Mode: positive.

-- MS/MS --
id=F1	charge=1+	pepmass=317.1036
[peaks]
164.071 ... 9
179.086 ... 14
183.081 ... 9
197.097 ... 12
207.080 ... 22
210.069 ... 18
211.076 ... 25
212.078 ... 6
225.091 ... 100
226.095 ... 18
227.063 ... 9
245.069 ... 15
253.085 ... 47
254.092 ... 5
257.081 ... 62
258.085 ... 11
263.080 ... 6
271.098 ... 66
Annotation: Ion C17H17O6+, likely [M+H]+ of C17H16O6; structure open. (p = 0.94). Elutes at 214 s.
Peak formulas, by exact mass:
- 179.086 = C14H11+
- 183.081 = C13H11O+
- 197.097 = C14H13O+
- 207.080 = C15H11O+
- 210.069 = C14H10O2+•
- 211.076 = C14H11O2+
- 225.091 = C15H13O2+ (loss of C2H4O4)
- 253.085 = C16H13O3+ (loss of CH2O2 + H2O)
- 257.081 = C15H13O4+ (loss of C2H4O2)
- 271.098 = C16H15O4+ (loss of CH2O2)
Chance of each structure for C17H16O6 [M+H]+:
- O=C(O)Cc1cc(Cc2ccc(O)c(CC(=O)O)c2)ccc1O 8%
- O=C(O)CCc1ccc(O)c(-c2cc(CC(=O)O)ccc2O)c1 (in silico) 3%
- something else 89%

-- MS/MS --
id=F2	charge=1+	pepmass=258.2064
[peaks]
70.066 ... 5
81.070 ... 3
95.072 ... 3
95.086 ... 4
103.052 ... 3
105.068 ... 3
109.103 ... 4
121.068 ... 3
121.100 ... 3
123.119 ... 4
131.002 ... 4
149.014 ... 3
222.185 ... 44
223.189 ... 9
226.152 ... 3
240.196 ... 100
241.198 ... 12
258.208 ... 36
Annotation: Ion C14H28NO3+, likely [M+H]+ of C14H27NO3; structure open. (p = 0.92). Elutes at 183 s.
Peak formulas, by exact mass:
- 70.066 = C4H8N+
- 95.086 = C7H11+
- 222.185 = C14H24NO+ (loss of 2 H2O)
- 240.196 = C14H26NO2+ (loss of H2O)
- 258.208 = precursor
Chance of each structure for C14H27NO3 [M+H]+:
- CC1NC(CCCCCCCC(=O)O)CCC1O 21%
- something else 79%

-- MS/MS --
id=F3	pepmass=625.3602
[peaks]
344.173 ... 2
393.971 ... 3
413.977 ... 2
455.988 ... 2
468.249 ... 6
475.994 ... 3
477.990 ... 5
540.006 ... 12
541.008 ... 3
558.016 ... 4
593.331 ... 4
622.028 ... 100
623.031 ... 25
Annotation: Not annotated. Elutes at 249 s.

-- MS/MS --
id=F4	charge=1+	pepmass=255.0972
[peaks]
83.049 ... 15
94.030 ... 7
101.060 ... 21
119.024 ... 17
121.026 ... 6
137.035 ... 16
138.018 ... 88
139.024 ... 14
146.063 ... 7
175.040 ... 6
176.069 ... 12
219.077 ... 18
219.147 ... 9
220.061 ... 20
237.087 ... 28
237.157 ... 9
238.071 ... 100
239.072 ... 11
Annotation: The ion is C11H15N2O5+. (p = 1.00). Elutes at 160 s.
Peak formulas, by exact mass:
- 83.049 = C5H7O+
- 94.030 = C5H4NO+
- 101.060 = C5H9O2+
- 137.035 = C6H5N2O2+
- 138.018 = C6H4NO3+
- 175.040 = C10H7O3+ (loss of CH8N2O2)
- 219.077 = C11H11N2O3+ (loss of 2 H2O)
- 220.061 = C11H10NO4+ (loss of H2O + NH3)
- 237.087 = C11H13N2O4+ (loss of H2O)
- 238.071 = C11H12NO5+ (loss of NH3)

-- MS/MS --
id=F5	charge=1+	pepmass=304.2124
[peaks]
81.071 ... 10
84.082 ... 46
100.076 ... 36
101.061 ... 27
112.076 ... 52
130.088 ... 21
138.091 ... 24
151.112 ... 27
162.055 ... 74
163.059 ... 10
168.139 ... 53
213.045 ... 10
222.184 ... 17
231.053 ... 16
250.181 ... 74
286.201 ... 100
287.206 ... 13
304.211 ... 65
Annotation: Ion C15H30NO5+, likely [M+H]+ of C15H29NO5; structure open. (p = 0.99). Elutes at 185 s.
Peak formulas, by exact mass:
- 81.071 = C6H9+
- 84.082 = C5H10N+
- 100.076 = C5H10NO+
- 112.076 = C6H10NO+
- 130.088 = C6H12NO2+
- 138.091 = C8H12NO+
- 151.112 = C10H15O+
- 168.139 = C10H18NO+
- 250.181 = C15H24NO2+ (loss of 3 H2O)
- 286.201 = C15H28NO4+ (loss of H2O)
- 304.211 = precursor
Chance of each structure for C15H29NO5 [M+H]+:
- O=C(O)CCCCCCCC(O)CNCCCCC(=O)O (in silico) 11%
- something else 89%

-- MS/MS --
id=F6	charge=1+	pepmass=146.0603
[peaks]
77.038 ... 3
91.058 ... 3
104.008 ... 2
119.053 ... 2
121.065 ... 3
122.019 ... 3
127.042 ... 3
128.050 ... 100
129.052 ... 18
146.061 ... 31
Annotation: The ion is C9H8NO+. (p = 1.00). Elutes at 182 s.
Peak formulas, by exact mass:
- 128.050 = C9H6N+ (loss of H2O)
- 146.061 = precursor

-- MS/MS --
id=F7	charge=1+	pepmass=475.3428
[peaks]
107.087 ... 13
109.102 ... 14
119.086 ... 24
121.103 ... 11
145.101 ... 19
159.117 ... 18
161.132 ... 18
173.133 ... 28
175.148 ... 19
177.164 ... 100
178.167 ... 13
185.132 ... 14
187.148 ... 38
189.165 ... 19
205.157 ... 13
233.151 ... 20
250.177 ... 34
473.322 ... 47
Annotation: Ion C29H47O5+, likely [M+H]+ of C29H46O5; structure open. (p = 0.91). Elutes at 300 s.
Peak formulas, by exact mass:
- 107.087 = C8H11+
- 109.102 = C8H13+
- 119.086 = C9H11+
- 145.101 = C11H13+
- 159.117 = C12H15+
- 161.132 = C12H17+
- 173.133 = C13H17+
- 175.148 = C13H19+
- 177.164 = C13H21+
- 187.148 = C14H19+
- 189.165 = C14H21+

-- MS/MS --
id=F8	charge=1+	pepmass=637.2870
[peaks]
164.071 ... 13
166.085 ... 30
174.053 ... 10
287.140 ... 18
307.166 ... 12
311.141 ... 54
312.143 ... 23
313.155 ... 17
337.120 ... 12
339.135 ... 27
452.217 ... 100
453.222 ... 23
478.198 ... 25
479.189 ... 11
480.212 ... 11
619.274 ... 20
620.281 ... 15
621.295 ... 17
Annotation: Ion C33H41N4O9+, likely [M+H]+ of C33H40N4O9; structure open. (p = 0.91). Elutes at 211 s.
Peak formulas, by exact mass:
- 164.071 = C9H10NO2+
- 166.085 = C7H10N4O+•
- 287.140 = C16H19N2O3+
- 307.166 = C16H23N2O4+
- 311.141 = C18H19N2O3+
- 313.155 = C18H21N2O3+
- 337.120 = C19H17N2O4+
- 339.135 = C19H19N2O4+
- 452.217 = C25H30N3O5+
- 478.198 = C26H28N3O6+
- 479.189 = C31H27O5+
- 619.274 = C33H39N4O8+ (loss of H2O)
Chance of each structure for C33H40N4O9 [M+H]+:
- CC1=C(CCC(=O)O)C(=Cc2[nH]c(CC3NC(=O)C(C(O)CO)=C3C)c(C)c2CCC(=O)O)N=C1C=C1NC(=O)C(C)=C1CCO (in silico) 6%
- Cc1c(C=O)[nH]c(Cc2[nH]c3c(c2C)C(=O)C(C(=O)O)C3c2[nH]c(CC3NC(=O)C(CO)C3C)c(C)c2CCC(=O)O)c1CCO (in silico) 4%
- something else 90%

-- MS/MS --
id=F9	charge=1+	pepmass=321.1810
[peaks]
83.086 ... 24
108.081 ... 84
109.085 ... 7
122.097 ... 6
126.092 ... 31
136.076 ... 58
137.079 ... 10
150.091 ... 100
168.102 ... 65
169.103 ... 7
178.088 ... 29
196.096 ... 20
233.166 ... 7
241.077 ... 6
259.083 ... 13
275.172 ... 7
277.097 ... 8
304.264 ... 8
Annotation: Ion C17H25N2O4+, likely [M+H]+ of C17H24N2O4; structure open. (p = 0.89). Elutes at 240 s.
Peak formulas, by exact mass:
- 83.086 = C6H11+
- 108.081 = C7H10N+
- 122.097 = C8H12N+
- 126.092 = C7H12NO+
- 136.076 = C8H10NO+
- 150.091 = C9H12NO+
- 168.102 = C9H14NO2+
- 196.096 = C10H14NO3+
- 233.166 = C14H21N2O+ (loss of C3H4O3)

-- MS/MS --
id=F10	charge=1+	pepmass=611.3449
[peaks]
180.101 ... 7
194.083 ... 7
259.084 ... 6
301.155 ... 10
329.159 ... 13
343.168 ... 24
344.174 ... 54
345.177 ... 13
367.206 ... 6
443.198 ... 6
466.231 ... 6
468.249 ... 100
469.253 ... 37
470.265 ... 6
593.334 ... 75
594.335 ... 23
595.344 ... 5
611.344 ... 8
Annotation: Ion C33H47N4O7+, likely [M+H]+ of C33H46N4O7; structure open. (p = 0.95). Elutes at 241 s.
Peak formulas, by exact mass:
- 194.083 = C10H12NO3+
- 301.155 = C17H21N2O3+
- 468.249 = C26H34N3O5+
- 470.265 = C26H36N3O5+
- 593.334 = C33H45N4O6+ (loss of H2O)
- 611.344 = precursor
Chance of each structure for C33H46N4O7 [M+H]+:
- CCC1C(C=C2NC(Cc3[nH]c(CC4NC(=O)C(C(C)O)=C4C)c(C)c3CCC(=O)O)=C(CCC(=O)O)C2C)NC(=O)C1C 6%
- CC=C1C(O)NC(Cc2[nH]c(C=c3[nH]c(=C(O)C4NC(=O)C(C)C4CC)c(C)c3CCC(=O)O)c(CCC(=O)O)c2C)C1C 6%
- something else 88%

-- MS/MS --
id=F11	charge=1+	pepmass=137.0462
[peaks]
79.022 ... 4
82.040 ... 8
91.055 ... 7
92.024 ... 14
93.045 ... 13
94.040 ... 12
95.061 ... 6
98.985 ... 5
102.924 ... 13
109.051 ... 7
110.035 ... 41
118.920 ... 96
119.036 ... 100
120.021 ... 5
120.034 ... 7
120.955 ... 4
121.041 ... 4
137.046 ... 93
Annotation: Ion C5H5N4O+, likely [M+H]+ of C5H4N4O; structure open. (p = 0.94). Elutes at 16 s.
Peak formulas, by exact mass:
- 82.040 = C3H4N3+ (loss of C2HNO)
- 92.024 = C4H2N3+ (loss of CH3NO)
- 94.040 = C4H4N3+ (loss of HNCO)
- 109.051 = C4H5N4+ (loss of CO)
- 110.035 = C4H4N3O+ (loss of HCN)
- 119.036 = C5H3N4+ (loss of H2O)
Chance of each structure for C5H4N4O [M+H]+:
- Allopurinol, Oc1ncnc2n[nH]cc12 34%
- Hypoxanthine, Oc1ncnc2nc[nH]c12 19%
- 2-Hydroxypurine, O=c1ncc2[nH]cnc2[nH]1 8%
- 9-hydroxypurine, On1cnc2cncnc21 4%
- something else 35%

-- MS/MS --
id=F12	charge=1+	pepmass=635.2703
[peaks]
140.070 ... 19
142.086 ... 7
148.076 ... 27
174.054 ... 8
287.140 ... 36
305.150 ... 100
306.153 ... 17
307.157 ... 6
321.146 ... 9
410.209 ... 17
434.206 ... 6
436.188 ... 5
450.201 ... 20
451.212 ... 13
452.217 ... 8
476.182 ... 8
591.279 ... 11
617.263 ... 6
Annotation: Ion C33H39N4O9+, likely [M+H]+ of C33H38N4O9; structure open. Class: Tetrapyrroles and derivatives. (p = 0.92). Elutes at 226 s.
Peak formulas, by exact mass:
- 142.086 = C7H12NO2+
- 148.076 = C9H10NO+
- 287.140 = C16H19N2O3+
- 305.150 = C16H21N2O4+
- 321.146 = C16H21N2O5+
- 410.209 = C23H28N3O4+
- 436.188 = C24H26N3O5+
- 476.182 = C26H26N3O6+
- 591.279 = C32H39N4O7+ (loss of CO2)
- 617.263 = C33H37N4O8+ (loss of H2O)

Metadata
Organism or sample type: Rhinoceros unicornis
MS platform: maXis
Study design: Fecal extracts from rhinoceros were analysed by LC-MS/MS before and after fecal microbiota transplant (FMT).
Method: maXis C18 UHPLC positive
Material: feces
Extract: methanol
Title: SD Zoo - Rhino FMT - Maxis
